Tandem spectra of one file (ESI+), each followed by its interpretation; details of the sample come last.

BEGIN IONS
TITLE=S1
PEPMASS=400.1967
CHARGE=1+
245.1179 33
259.1331 43 C16H19O3+ (C3H11NO5 lost)
273.1125 32 C16H17O4+ (C3H13NO4 lost)
277.1436 30 C16H21O4+ (C3H9NO4 lost)
287.1280 54 C17H19O4+ (C2H11NO4 lost)
287.1644 31 C18H23O3+ (CH7NO5 lost)
291.1224 24 C16H19O5+ (C3H11NO3 lost)
291.1593 25 C17H23O4+ (C2H7NO4 lost)
301.1437 27 C18H21O4+ (CH9NO4 lost)
305.1386 66 C17H21O5+ (C2H9NO3 lost)
315.1227 26 C18H19O5+ (CH11NO3 lost)
319.1540 60 C18H23O5+ (CH7NO3 lost)
323.1495 32 C17H23O6+ (C2H7NO2 lost)
333.1333 46 C18H21O6+ (CH9NO2 lost)
333.1701 27
337.1654 55 C18H25O6+ (CH5NO2 lost)
347.1485 48 C19H23O6+ (2 H2O + NH3 lost)
347.1862 34
351.1440 47 C18H23O7+ (CH7NO lost)
365.1594 100 C19H25O7+ (H2O + NH3 lost)
365.1972 39
383.1683 48
END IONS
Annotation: Ion C19H30NO8+, likely [M+NH4]+ of C19H26O8; structure open. Eluted at 6.7 min.

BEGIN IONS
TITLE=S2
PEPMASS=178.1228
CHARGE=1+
86.0602 11 C4H8NO+ (C7H8 lost)
91.0542 3
93.0700 3
105.0336 25 C7H5O+ (C4H11N lost)
109.0647 2
119.0492 91 C8H7O+ (C3H9N lost)
136.0758 4
178.1228 100 precursor
END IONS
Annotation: Ion C11H16NO+, likely [M+H]+ of C11H15NO; structure open. Eluted at 6.9 min.

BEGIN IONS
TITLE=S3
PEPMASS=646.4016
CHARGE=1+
81.0701 9 C6H9+
83.0857 3
87.0443 16 C4H7O2+
89.0598 97 C4H9O2+
99.0441 100 C5H7O2+
99.0806 25 C6H11O+
113.0959 3
117.0546 3
125.0961 3
131.0704 8 C6H11O3+
133.0859 70 C6H13O3+
143.0706 3
143.1068 10 C8H15O2+
177.1122 18 C8H17O4+
187.1330 5 C10H19O3+
215.1280 3
231.1588 4 C12H23O4+
239.1493 3
303.1807 4
347.2064 5 C17H31O7+
391.2331 6
629.3727 6 C29H57O14+ (NH3 lost)
END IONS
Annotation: Ion C29H60NO14+, likely [M+NH4]+ of C29H56O14; structure open. Class: Carboxylic acids and derivatives. Eluted at 6.8 min.
Chance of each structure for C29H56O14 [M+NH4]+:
  C#CCOCCOCCOCCOCCOCCOCCOCCOCCOCCOCCOCCOCCOCCO (0.21)
  none of these (0.79)

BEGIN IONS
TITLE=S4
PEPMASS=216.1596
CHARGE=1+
86.0965 98 C5H12N+ (C6H10O3 lost)
128.1069 85 C7H14NO+ from *CN(CCCC)C(C)=O
170.1175 100 C9H16NO2+ (C2H6O lost)
174.1487 13 C9H20NO2+ (C2H2O lost)
216.1589 3 precursor
END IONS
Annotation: Putatively Ethyl 3-(N-butylacetamido)propionate (C11H21NO3, [M+H]+): CCCCN(CCC(=O)OCC)C(C)=O. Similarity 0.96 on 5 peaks. Eluted at 6.9 min.

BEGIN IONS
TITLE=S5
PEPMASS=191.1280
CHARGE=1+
75.0444 3
93.0701 2
97.1013 3
103.0390 25 C4H7O3+ (C5H12O lost)
105.0699 2
107.0854 2
115.1118 8 C7H15O+ (C2H4O3 lost)
117.0547 100 C5H9O3+ (C4H10O lost)
119.0856 2
131.0856 5
133.1012 4
135.0654 4 C5H11O4+ (C4H8 lost)
135.0804 4
145.1012 5
149.0961 3
173.0960 5
173.1326 4
END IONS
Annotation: Ion C9H19O4+, likely [M+H]+ of C9H18O4; structure open. Eluted at 7.0 min.

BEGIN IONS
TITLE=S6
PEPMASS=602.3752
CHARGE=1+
81.0702 10 C6H9+
83.0857 3
87.0442 15 C4H7O2+
89.0598 88 C4H9O2+
99.0441 100 C5H7O2+
99.0805 25 C6H11O+
117.0546 6 C5H9O3+
131.0705 4
133.0860 63 C6H13O3+
143.0704 3
143.1067 6 C8H15O2+
151.0961 3
161.0808 3
177.1121 16 C8H17O4+
187.1332 5 C10H19O3+
231.1598 3
239.1492 3
259.1552 4
303.1812 8 C15H27O6+
347.2069 7
391.2320 6
585.3466 9
END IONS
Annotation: Ion C27H56NO13+, likely [M+NH4]+ of C27H52O13; structure open. Eluted at 6.7 min.

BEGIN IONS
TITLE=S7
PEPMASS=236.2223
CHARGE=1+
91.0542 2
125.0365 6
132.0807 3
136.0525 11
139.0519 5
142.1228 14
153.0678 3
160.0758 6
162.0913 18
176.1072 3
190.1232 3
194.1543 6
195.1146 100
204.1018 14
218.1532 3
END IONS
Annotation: Unassigned. Eluted at 6.8 min.

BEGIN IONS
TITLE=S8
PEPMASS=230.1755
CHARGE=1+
83.0857 3
85.0649 3
93.0699 2
95.0855 2
107.0856 4 C8H11+ (C4H13NO3 lost)
109.1013 8 C8H13+ (C4H11NO3 lost)
111.0805 7 C7H11O+ (C5H13NO2 lost)
119.0856 8 C9H11+ (C3H13NO3 lost)
121.1012 32 C9H13+ (C3H11NO3 lost)
135.1168 7 C10H15+ (C2H9NO3 lost)
137.0961 42 C9H13O+ (C3H11NO2 lost)
149.1326 25 C11H17+ (CH7NO3 lost)
153.1275 5 C10H17O+ (C2H7NO2 lost)
155.1068 3
159.1169 5 C12H15+ (H9NO3 lost)
167.1432 3
177.1274 41 C12H17O+ (2 H2O + NH3 lost)
195.1380 100 C12H19O2+ (H2O + NH3 lost)
213.1486 11 C12H21O3+ (NH3 lost)
END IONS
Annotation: Ion C12H24NO3+, likely [M+NH4]+ of C12H20O3; structure open. Eluted at 6.8 min.

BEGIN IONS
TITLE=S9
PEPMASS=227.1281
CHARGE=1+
81.0700 19 C6H9+ (C6H10O4 lost)
93.0699 18 C7H9+ (C5H10O4 lost)
95.0855 14 C7H11+ (C5H8O4 lost)
107.0856 26 C8H11+ (C4H8O4 lost)
109.0648 55 C7H9O+ (C5H10O3 lost)
109.1012 71 C8H13+ (C4H6O4 lost)
111.0441 26 C6H7O2+ (C6H12O2 lost)
121.1012 70 C9H13+ (C3H6O4 lost)
123.0804 100 C8H11O+ (C4H8O3 lost)
123.1167 18 C9H15+ (C3H4O4 lost)
127.1117 31 C8H15O+ (C4H4O3 lost)
133.1012 23 C10H13+ (C2H6O4 lost)
135.0804 18 C9H11O+ (C3H8O3 lost)
139.1117 32 C9H15O+ (C3H4O3 lost)
149.0962 30 C10H13O+ (C2H6O3 lost)
149.1326 19 C11H17+ (CH2O4 lost)
151.1118 24 C10H15O+ (C2H4O3 lost)
163.1118 14 C11H15O+ (CH2O2 + H2O lost)
169.0859 60 C9H13O3+ (C3H6O lost)
173.1325 14
191.1430 19
209.1534 30
END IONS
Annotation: The ion is C12H19O4+. Eluted at 6.7 min.

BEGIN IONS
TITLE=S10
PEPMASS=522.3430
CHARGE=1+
81.0699 2 C6H9+
82.0654 2
89.0597 2
91.0542 3 C7H7+
93.0699 5 C7H9+
95.0492 2
95.0856 2
105.0698 2
107.0857 2 C8H11+
109.0650 3 C7H9O+
110.0965 51 C7H12N+
119.0857 2
131.0858 2
133.1009 2 C10H13+
135.0806 1
149.0959 1
151.0754 2
416.3160 7 C26H42NO3+ (C3H6O4 lost)
434.3266 16 C26H44NO4+ (C3H4O3 lost)
486.3212 5 C29H44NO5+ (2 H2O lost)
504.3326 19 C29H46NO6+ (H2O lost)
522.3427 100 precursor
END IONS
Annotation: The ion is C29H48NO7+. Eluted at 7.0 min.

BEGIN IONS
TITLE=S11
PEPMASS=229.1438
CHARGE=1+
81.0701 7 C6H9+ (C6H12O4 lost)
83.0858 5 C6H11+ (C6H10O4 lost)
85.0649 3
91.0543 4 C7H7+ (C5H14O4 lost)
93.0700 5 C7H9+ (C5H12O4 lost)
95.0856 7 C7H11+ (C5H10O4 lost)
103.0390 5 C4H7O3+ (C8H14O lost)
107.0856 2
109.1012 100 C8H13+ (C4H8O4 lost)
111.0805 4 C7H11O+ (C5H10O3 lost)
119.0856 11 C9H11+ (C3H10O4 lost)
133.1013 3
137.0962 8 C9H13O+ (C3H8O3 lost)
151.1118 3
155.1067 11 C9H15O2+ (C3H6O2 lost)
169.1221 3
173.1173 31 C9H17O3+ (C3H4O lost)
179.1069 3
197.1173 2
229.1433 43 precursor
END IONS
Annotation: Ion C12H21O4+, likely [M+H]+ of C12H20O4; structure open. Eluted at 6.7 min.

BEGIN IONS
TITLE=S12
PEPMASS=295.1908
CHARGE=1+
93.0701 3 C7H9+
105.0700 5 C8H9+ (C9H18O4 lost)
107.0857 9 C8H11+ (C9H16O4 lost)
109.0649 6 C7H9O+ (C10H18O3 lost)
119.0857 4 C9H11+ (C8H16O4 lost)
121.1012 6 C9H13+ (C8H14O4 lost)
131.0856 7 C10H11+ (C7H16O4 lost)
133.1010 3 C10H13+ (C7H14O4 lost)
149.0961 8 C10H13O+ (C7H14O3 lost)
167.1069 3 C10H15O2+ (C7H12O2 lost)
168.9510 3
175.1114 3 C12H15O+ (C5H12O3 lost)
189.1279 3 C13H17O+ (C4H10O3 lost)
217.1225 5 C14H17O2+ (C3H10O2 lost)
221.1531 6 C14H21O2+ (C3H6O2 lost)
231.1383 5 C15H19O2+ (C2H8O2 lost)
235.1333 3 C14H19O3+ (C3H8O lost)
235.1693 7 C15H23O2+ (C2H4O2 lost)
249.1488 4 C15H21O3+ (C2H6O lost)
263.1645 40 C16H23O3+ (CH4O lost)
277.1432 6
295.1904 100 precursor
END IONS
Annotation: The ion is C17H27O4+. Eluted at 6.7 min.

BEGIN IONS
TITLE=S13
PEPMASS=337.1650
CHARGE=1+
99.0442 42 C5H7O2+
107.0702 37 C4H11O3+
143.0703 43 C7H11O3+ (C11H14O3 lost)
145.1012 33 C11H13+ (C7H12O6 lost)
157.1014 34 C12H13+ (C6H12O6 lost)
159.1165 36 C12H15+ (C6H10O6 lost)
163.1330 55 C8H19O3+ (C10H6O3 lost)
171.1170 42 C13H15+ (C5H10O6 lost)
173.0960 34 C12H13O+ (C6H12O5 lost)
199.1115 34 C14H15O+ (C4H10O5 lost)
213.1277 39 C15H17O+ (C3H8O5 lost)
217.1226 37 C14H17O2+ (C4H8O4 lost)
227.1426 34 C16H19O+ (C2H6O5 lost)
231.1376 51 C15H19O2+ (C3H6O4 lost)
241.1229 33 C16H17O2+ (C2H8O4 lost)
245.1536 39 C16H21O2+ (C2H4O4 lost)
259.1329 55 C16H19O3+ (C2H6O3 lost)
273.1486 71 C17H21O3+ (CH2O2 + H2O lost)
291.1590 58 C17H23O4+ (CH2O2 lost)
301.1435 51 C18H21O4+ (2 H2O lost)
319.1541 92 C18H23O5+ (H2O lost)
337.1641 100 precursor
END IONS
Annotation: The ion is C18H25O6+. Eluted at 6.7 min.

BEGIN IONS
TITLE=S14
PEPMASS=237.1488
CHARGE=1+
93.0700 4 C7H9+ (C7H12O3 lost)
99.0441 3 C5H7O2+ (C9H14O lost)
107.0856 4 C8H11+ (C6H10O3 lost)
109.0648 5 C7H9O+ (C7H12O2 lost)
119.0857 4 C9H11+ (C5H10O3 lost)
121.0648 5 C8H9O+ (C6H12O2 lost)
123.0805 9 C8H11O+ (C6H10O2 lost)
131.0856 5 C10H11+ (C4H10O3 lost)
133.1011 4 C10H13+ (C4H8O3 lost)
135.0805 6 C9H11O+ (C5H10O2 lost)
137.0598 6 C8H9O2+ (C6H12O lost)
139.0753 4 C8H11O2+ (C6H10O lost)
159.1169 25 C12H15+ (C2H6O3 lost)
161.0962 4 C11H13O+ (C3H8O2 lost)
163.0754 9 C10H11O2+ (C4H10O lost)
173.1325 4 C13H17+ (CH2O2 + H2O lost)
177.0911 6 C11H13O2+ (C3H8O lost)
177.1273 9 C12H17O+ (C2H4O2 lost)
181.0860 13 C10H13O3+ (C4H8 lost)
191.1067 3 C12H15O2+ (C2H6O lost)
219.1380 13 C14H19O2+ (H2O lost)
237.1485 100 precursor
END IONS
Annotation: Ion C14H21O3+, likely [M+H]+ of C14H20O3; structure open. Eluted at 6.7 min.

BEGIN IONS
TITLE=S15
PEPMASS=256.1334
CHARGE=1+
91.0543 27 C7H7+ benzyl/tropylium
95.0492 4 C6H7O+ (C10H11NO lost)
105.0335 100 C7H5O+ benzoyl
117.0699 50 C9H9+ (C7H9NO2 lost)
122.0604 3 C7H8NO+ from *NC(=O)c1ccccc1
134.0964 23 C9H12N+ (C7H6O2 lost)
211.1232 6
238.1228 15 C16H16NO+ (H2O lost)
239.1065 4 C16H15O2+ (NH3 lost)
239.1278 3
256.1335 17 precursor
END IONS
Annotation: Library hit: N-Benzoyl-L-phenylalaninol; C16H17NO2; [M+H]+; OCC(Cc1ccccc1)NC(=O)c1ccccc1. Regioisomers cannot be ruled out by MS2. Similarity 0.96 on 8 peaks. Eluted at 6.9 min.

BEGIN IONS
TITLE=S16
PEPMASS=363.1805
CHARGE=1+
85.1014 39 C6H13+
107.0859 22 C8H11+
119.0858 25 C9H11+
133.1015 22 C10H13+
157.1014 28 C12H13+
169.1007 23 C13H13+ (C7H14O6 lost)
171.1170 23 C13H15+ (C7H12O6 lost)
197.1332 22 C15H17+ (C5H10O6 lost)
211.1127 28 C15H15O+ (C5H12O5 lost)
239.1434 27 C17H19O+ (C3H8O5 lost)
243.1379 26 C16H19O2+ (C4H8O4 lost)
257.1530 31 C17H21O2+ (C3H6O4 lost)
271.1333 22 C17H19O3+ (C3H8O3 lost)
271.1692 39 C18H23O2+ (C2H4O4 lost)
281.1534 25 C19H21O2+ (CH6O4 lost)
285.1490 40 C18H21O3+ (C2H6O3 lost)
299.1649 46 C19H23O3+ (CH2O2 + H2O lost)
317.1749 46 C19H25O4+ (CH2O2 lost)
327.1593 41 C20H23O4+ (2 H2O lost)
345.1326 29
345.1700 71 C20H25O5+ (H2O lost)
363.1803 100 precursor
END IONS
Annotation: Ion C20H27O6+, likely [M+H]+ of C20H26O6; structure open. Eluted at 6.7 min.

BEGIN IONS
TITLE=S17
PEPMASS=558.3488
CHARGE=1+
81.0701 13 C6H9+
87.0442 14 C4H7O2+
89.0598 82 C4H9O2+
99.0441 100 C5H7O2+
99.0806 28 C6H11O+
107.0704 3
117.0551 3
131.0706 4 C6H11O3+
133.0860 59 C6H13O3+
143.0704 3
143.1074 7 C8H15O2+
177.1122 14 C8H17O4+
187.1323 5 C10H19O3+
195.1230 4
215.1278 3
231.1602 3
239.1485 4
303.1812 12 C15H27O6+
347.2076 8
391.2347 4
523.2078 3
541.3209 10 C25H49O12+ (NH3 lost)
END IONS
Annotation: Ion C25H52NO12+, likely [M+NH4]+ of C25H48O12; structure open. Eluted at 6.6 min.

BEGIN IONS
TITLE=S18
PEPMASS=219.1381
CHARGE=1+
121.0649 3
131.0856 2
135.0440 2
135.0805 2
137.0961 100 C9H13O+ (C5H6O lost)
149.0598 2
149.0961 2
159.0805 4 C11H11O+ (C3H8O lost)
159.1170 2
163.0754 7 C10H11O2+ (C4H8 lost)
164.0833 11 C10H12O2+•
177.0910 42 C11H13O2+ (C3H6 lost)
191.1067 4
201.0909 3
219.1380 37 precursor
END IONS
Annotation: The ion is C14H19O2+. Eluted at 6.9 min.

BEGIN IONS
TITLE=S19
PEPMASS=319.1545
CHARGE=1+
85.0650 18 C5H9O+
109.1013 12 C8H13+
131.0491 26 C9H7O+ (C9H16O4 lost)
137.0598 21 C8H9O2+ (C10H14O3 lost)
157.1013 12 C12H13+ (C6H10O5 lost)
163.0754 21 C10H11O2+ (C8H12O3 lost)
171.1168 14 C13H15+ (C5H8O5 lost)
175.0755 11 C11H11O2+ (C7H12O3 lost)
199.1116 21 C14H15O+ (C4H8O4 lost)
213.1273 22 C15H17O+ (C3H6O4 lost)
227.1427 14 C16H19O+ (C2H4O4 lost)
231.1379 17 C15H19O2+ (C3H4O3 lost)
241.1224 46 C16H17O2+ (C2H6O3 lost)
245.0807 19 C14H13O4+ (C4H10O lost)
245.1168 13 C15H17O3+ (C3H6O2 lost)
255.1381 29 C17H19O2+ (CH2O2 + H2O lost)
259.1334 49 C16H19O3+ (C2H4O2 lost)
273.1487 20 C17H21O3+ (CH2O2 lost)
283.1331 18 C18H19O3+ (2 H2O lost)
301.1437 91 C18H21O4+ (H2O lost)
301.1801 18
319.1539 100 precursor
END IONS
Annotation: The ion is C18H23O5+. Eluted at 7.0 min.

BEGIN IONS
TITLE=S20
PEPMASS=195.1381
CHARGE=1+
83.0857 7 C6H11+ (C6H8O2 lost)
85.0649 10 C5H9O+ (C7H10O lost)
93.0699 17 C7H9+ (C5H10O2 lost)
107.0855 25 C8H11+ (C4H8O2 lost)
109.1012 14 C8H13+ (C4H6O2 lost)
111.0805 14 C7H11O+ (C5H8O lost)
119.0855 20 C9H11+ (C3H8O2 lost)
121.0415 10
121.1012 76 C9H13+ (C3H6O2 lost)
125.0362 43
135.0569 8
135.0805 11 C9H11O+ (C3H8O lost)
135.1168 21 C10H15+ (C2H4O2 lost)
137.0362 10
137.0961 100 C9H13O+ (C3H6O lost)
139.0518 38
149.1325 25 C11H17+ (CH2O2 lost)
153.0675 18
159.1169 13 C12H15+ (2 H2O lost)
177.1039 10
177.1273 32 C12H17O+ (H2O lost)
195.1374 38 precursor
END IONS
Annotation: Ion C12H19O2+, likely [M+H]+ of C12H18O2; structure open. Eluted at 6.9 min.

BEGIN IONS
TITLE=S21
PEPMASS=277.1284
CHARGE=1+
105.0183 6 C3H5O4+ (C9H16O3 lost)
115.0389 6 C5H7O3+ (C7H14O4 lost)
129.0182 10 C5H5O4+ (C7H16O3 lost)
133.0495 16 C5H9O4+ (C7H12O3 lost)
139.0025 4
157.0148 2
157.0495 100 C7H9O4+ (C5H12O3 lost)
203.0912 3 C9H15O5+ (C3H6O2 lost)
END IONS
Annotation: Level 2: Triethyl citrate | C12H20O7 | [M+H]+ | CCOC(=O)CC(O)(CC(=O)OCC)C(=O)OCC. Eluted at 6.9 min.

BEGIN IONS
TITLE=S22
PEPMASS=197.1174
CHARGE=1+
81.0701 14 C6H9+ (C5H8O3 lost)
93.0700 8 C7H9+ (C4H8O3 lost)
95.0856 11 C7H11+ (C4H6O3 lost)
97.0649 5 C6H9O+ (C5H8O2 lost)
99.0441 7
105.0701 4 C8H9+ (C3H8O3 lost)
107.0856 4 C8H11+ (C3H6O3 lost)
109.0649 10 C7H9O+ (C4H8O2 lost)
109.1012 26 C8H13+ (C3H4O3 lost)
119.0856 18 C9H11+ (C2H6O3 lost)
123.0805 9 C8H11O+ (C3H6O2 lost)
133.1012 6 C10H13+ (CH2O2 + H2O lost)
137.0598 100 C8H9O2+ (C3H8O lost)
137.0961 86 C9H13O+ (C2H4O2 lost)
139.0755 5
151.1119 6 C10H15O+ (CH2O2 lost)
161.1327 4
165.0911 100 C10H13O2+ (CH4O lost)
169.1224 5
179.1067 8 C11H15O2+ (H2O lost)
179.1431 5
197.1168 13 precursor
END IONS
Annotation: Level 3: related to the [M+H]+ ion of Methyl jasmonate, CCC=CCC1C(=O)CCC1CC(=O)OC, with -C2H4 (-28.0313 Da). 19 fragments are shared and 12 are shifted. Likely C11H16O3, observed as [M+H]+. Treat the relationship as a lead only. Eluted at 6.7 min.

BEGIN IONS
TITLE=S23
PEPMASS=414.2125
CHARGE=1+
171.1490 39
199.1443 88
231.1380 28 C15H19O2+ (C5H13NO6 lost)
241.1233 32
245.1170 36
259.1330 40
273.1486 48 C17H21O3+ (C3H11NO5 lost)
287.1284 36 C17H19O4+ (C3H13NO4 lost)
298.2119 55
301.1434 55 C18H21O4+ (C2H11NO4 lost)
305.1385 31 C17H21O5+ (C3H11NO3 lost)
315.1591 38 C19H23O4+ (CH9NO4 lost)
319.1543 75 C18H23O5+ (C2H9NO3 lost)
329.1384 37 C19H21O5+ (CH11NO3 lost)
333.1697 55 C19H25O5+ (CH7NO3 lost)
337.1646 32 C18H25O6+ (C2H7NO2 lost)
347.1490 68 C19H23O6+ (CH9NO2 lost)
351.1811 40 C19H27O6+ (CH5NO2 lost)
361.1644 54 C20H25O6+ (2 H2O + NH3 lost)
365.1600 58 C19H25O7+ (CH7NO lost)
379.1754 100 C20H27O7+ (H2O + NH3 lost)
397.1894 39
END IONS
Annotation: The ion is C20H32NO8+. Eluted at 7.0 min.

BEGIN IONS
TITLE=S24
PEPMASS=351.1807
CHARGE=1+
119.0856 46 C9H11+
171.1168 58 C13H15+ (C6H12O6 lost)
187.1118 49 C13H15O+ (C6H12O5 lost)
199.1118 52 C14H15O+ (C5H12O5 lost)
213.1279 44 C15H17O+ (C4H10O5 lost)
217.1223 48 C14H17O2+ (C5H10O4 lost)
227.1071 41
231.1384 50 C15H19O2+ (C4H8O4 lost)
245.1535 44 C16H21O2+ (C3H6O4 lost)
255.1381 41 C17H19O2+ (C2H8O4 lost)
259.1342 42
259.1700 42 C17H23O2+ (C2H4O4 lost)
269.1535 41 C18H21O2+ (CH6O4 lost)
273.1489 52 C17H21O3+ (C2H6O3 lost)
287.1643 72 C18H23O3+ (CH2O2 + H2O lost)
291.1234 42 C16H19O5+ (C3H8O lost)
305.1389 45 C17H21O5+ (C2H6O lost)
305.1750 47 C18H25O4+ (CH2O2 lost)
315.1594 69 C19H23O4+ (2 H2O lost)
333.1323 41
333.1701 100 C19H25O5+ (H2O lost)
351.1806 100 precursor
END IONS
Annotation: Ion C19H27O6+, likely [M+H]+ of C19H26O6; structure open. Eluted at 6.7 min.

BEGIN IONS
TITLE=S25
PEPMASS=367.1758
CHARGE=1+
107.0856 40 C8H11+
119.0855 35 C9H11+
133.1014 35 C10H13+
145.1010 40 C11H13+
173.0961 35 C12H13O+ (C7H14O6 lost)
187.1113 36 C13H15O+ (C6H12O6 lost)
215.1066 39 C14H15O2+ (C5H12O5 lost)
229.1227 51 C15H17O2+ (C4H10O5 lost)
243.1379 54 C16H19O2+ (C3H8O5 lost)
257.1176 36 C16H17O3+ (C3H10O4 lost)
257.1530 39 C17H21O2+ (C2H6O5 lost)
271.1330 52 C17H19O3+ (C2H8O4 lost)
285.1484 46 C18H21O3+ (CH6O4 lost)
289.1436 54 C17H21O4+ (C2H6O3 lost)
303.1593 77 C18H23O4+ (CH2O2 + H2O lost)
307.1542 41 C17H23O5+ (C2H4O2 lost)
317.1386 40 C18H21O5+ (CH6O2 lost)
321.1696 40 C18H25O5+ (CH2O2 lost)
331.1533 43 C19H23O5+ (2 H2O lost)
349.1645 61 C19H25O6+ (H2O lost)
350.1664 41
367.1746 100 precursor
END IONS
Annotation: The ion is C19H27O7+. Eluted at 6.7 min.

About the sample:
Source given for the study: environmental samples
Acquired on: Q Exactive
Preparation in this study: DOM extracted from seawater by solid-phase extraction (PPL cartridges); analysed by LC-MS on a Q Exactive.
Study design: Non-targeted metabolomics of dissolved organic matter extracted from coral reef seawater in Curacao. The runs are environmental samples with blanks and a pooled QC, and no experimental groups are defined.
Extract: solid-phase extraction (PPL)
Material: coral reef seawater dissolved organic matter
Method: Q Exactive LC-MS
Setting: coral reef
Project: DOM - Curacao Coral Reef
